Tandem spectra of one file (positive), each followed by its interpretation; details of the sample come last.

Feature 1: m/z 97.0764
54.0346 3 C3H4N+ (C2H5N lost)
55.0549 3 C4H7+ (CH2N2 lost)
56.0502 57 C3H6N+ (C2H3N lost)
68.0501 9 C4H6N+ (CH3N lost)
69.0455 5 C3H5N2+ (C2H4 lost)
70.0658 21 C4H8N+ (HCN lost)
80.0501 25 C5H6N+ (NH3 lost)
82.0532 7
84.9324 3
89.0697 2
91.8884 2
94.9750 3
97.0765 100 C5H9N2+ precursor
Result: The ion is C5H9N2+. Retention 24.0 min.

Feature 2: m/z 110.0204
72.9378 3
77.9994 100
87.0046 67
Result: No confident match or formula. Retention 24.0 min.

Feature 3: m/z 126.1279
55.0549 18 C4H7+ (C4H9N lost)
83.0861 59 C6H11+ (C2H5N lost)
84.9602 8
126.1280 100 C8H16N+ precursor
Result: The ion is C8H16N+. Class: Organonitrogen compounds. Retention 24.1 min.

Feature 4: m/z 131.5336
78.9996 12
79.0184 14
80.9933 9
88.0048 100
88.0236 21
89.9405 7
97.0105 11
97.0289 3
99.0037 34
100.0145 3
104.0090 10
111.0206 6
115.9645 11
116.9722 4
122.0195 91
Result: No annotation. Retention 24.1 min.

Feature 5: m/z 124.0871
53.0799 5
56.0501 8 C3H6N+ (C3H4N2 lost)
60.9584 8
68.0841 6
73.9651 6
80.0500 5 C5H6N+ (CH4N2 lost)
80.9960 5
81.0149 17
83.0152 8
83.0609 29 C4H7N2+ (C2H3N lost)
95.0606 6 C5H7N2+ (CH3N lost)
97.0765 6 C5H9N2+ (HCN lost)
99.0488 6
101.0254 8
107.0607 16 C6H7N2+ (NH3 lost)
124.0871 100 C6H10N3+ precursor
Result: The ion is C6H10N3+. Retention 24.1 min.

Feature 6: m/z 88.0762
60.0451 100 C2H6NO+ (C2H4 lost)
70.0658 46 C4H8N+ (H2O lost)
71.0134 3
71.0499 6 C4H7O+ (NH3 lost)
88.0762 59 C4H10NO+ precursor
Result: Likely formula C4H9NO ([M+H]+, ion C4H10NO+). Retention 24.1 min.
Candidates for C4H9NO [M+H]+, with the chance of each: N-ethylacetamide, CCNC(C)=O 0.26; 3-methylazetidin-2-ol, CC1CNC1O 0.06; 1-methylazetidin-2-ol, CN1CCC1O 0.06; 2-methylazetidin-2-ol, CC1(O)CCN1 0.04; none of these 0.58

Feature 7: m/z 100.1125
55.0549 4 C4H7+ (C2H7N lost)
56.0502 2 C3H6N+ (C3H8 lost)
57.0454 15
57.0706 41 C4H9+ (C2H5N lost)
58.0407 4
58.0658 39 C3H8N+ (C3H6 lost)
72.0813 3 C4H10N+ (C2H4 lost)
82.0656 2
83.0245 10
83.0861 11 C6H11+ (NH3 lost)
100.1125 100 C6H14N+ precursor
Result: Likely formula C6H13N ([M+H]+, ion C6H14N+). Retention 24.1 min.

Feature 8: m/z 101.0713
58.0294 6 C2H4NO+ (C2H5N lost)
59.0611 100 C2H7N2+ (C2H2O lost)
60.0451 26 C2H6NO+ (C2H3N lost)
83.0609 18 C4H7N2+ (H2O lost)
101.0714 32 C4H9N2O+ precursor
Result: The ion is C4H9N2O+. Retention 24.2 min.

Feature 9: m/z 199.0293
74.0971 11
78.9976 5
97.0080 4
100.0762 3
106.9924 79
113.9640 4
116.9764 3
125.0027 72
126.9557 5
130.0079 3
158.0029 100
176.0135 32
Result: Unknown. Retention 24.2 min.

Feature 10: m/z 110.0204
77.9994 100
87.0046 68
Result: No confident match or formula. Retention 24.2 min.

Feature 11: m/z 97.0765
54.0346 4 C3H4N+ (C2H5N lost)
55.9352 3
56.0502 81 C3H6N+ (C2H3N lost)
68.0501 12 C4H6N+ (CH3N lost)
69.0454 14 C3H5N2+ (C2H4 lost)
70.0658 12 C4H8N+ (HCN lost)
80.0501 39 C5H6N+ (NH3 lost)
82.0531 8
97.0765 100 C5H9N2+ precursor
Result: The ion is C5H9N2+. Retention 24.2 min.

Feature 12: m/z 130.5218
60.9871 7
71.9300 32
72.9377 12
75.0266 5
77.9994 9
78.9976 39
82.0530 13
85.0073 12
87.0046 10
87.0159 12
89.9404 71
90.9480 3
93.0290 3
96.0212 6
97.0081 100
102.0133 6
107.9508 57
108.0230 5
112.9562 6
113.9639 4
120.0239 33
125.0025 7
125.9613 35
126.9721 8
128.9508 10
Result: Unassigned. Retention 24.3 min.

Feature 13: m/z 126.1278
55.0549 17 C4H7+ (C4H9N lost)
83.0861 55 C6H11+ (C2H5N lost)
84.9603 12
126.1280 100 C8H16N+ precursor
Result: The ion is C8H16N+. Class: Organonitrogen compounds. Retention 24.3 min.

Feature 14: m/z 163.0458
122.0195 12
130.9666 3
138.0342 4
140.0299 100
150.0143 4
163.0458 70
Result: No annotation. Retention 24.3 min.

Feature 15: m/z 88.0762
60.0451 100 C2H6NO+ (C2H4 lost)
70.0658 55 C4H8N+ (H2O lost)
71.0133 4
71.0498 7 C4H7O+ (NH3 lost)
88.0762 56 C4H10NO+ precursor
Result: Likely formula C4H9NO ([M+H]+, ion C4H10NO+). Retention 24.3 min.
Candidates for C4H9NO [M+H]+, with the chance of each: N-ethylacetamide, CCNC(C)=O 0.26; 3-methylazetidin-2-ol, CC1CNC1O 0.06; 1-methylazetidin-2-ol, CN1CCC1O 0.06; 2-methylazetidin-2-ol, CC1(O)CCN1 0.04; none of these 0.58

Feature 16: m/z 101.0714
59.0611 100 C2H7N2+ (C2H2O lost)
60.0451 15 C2H6NO+ (C2H3N lost)
83.0610 20 C4H7N2+ (H2O lost)
101.0714 28 C4H9N2O+ precursor
Result: The ion is C4H9N2O+. Retention 24.3 min.

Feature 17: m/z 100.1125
55.0549 6 C4H7+ (C2H7N lost)
57.0454 17
57.0706 36 C4H9+ (C2H5N lost)
58.0407 5
58.0658 34 C3H8N+ (C3H6 lost)
72.0814 4 C4H10N+ (C2H4 lost)
82.0657 2
83.0246 15
83.0861 15 C6H11+ (NH3 lost)
100.1125 100 C6H14N+ precursor
Result: Likely formula C6H13N ([M+H]+, ion C6H14N+). Retention 24.3 min.

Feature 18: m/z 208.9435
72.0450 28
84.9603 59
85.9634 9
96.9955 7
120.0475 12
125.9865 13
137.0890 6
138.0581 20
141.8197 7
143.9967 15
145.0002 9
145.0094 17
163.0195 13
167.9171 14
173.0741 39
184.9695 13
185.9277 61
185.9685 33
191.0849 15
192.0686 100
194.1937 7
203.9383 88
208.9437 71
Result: Not annotated. Retention 24.4 min.

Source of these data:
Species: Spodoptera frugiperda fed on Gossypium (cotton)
Instrument: Q Exactive
Preparation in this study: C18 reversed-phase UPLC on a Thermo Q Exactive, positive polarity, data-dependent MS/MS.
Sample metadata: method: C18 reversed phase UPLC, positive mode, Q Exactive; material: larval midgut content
Title: Massive Cotton pos gutcontent faeces
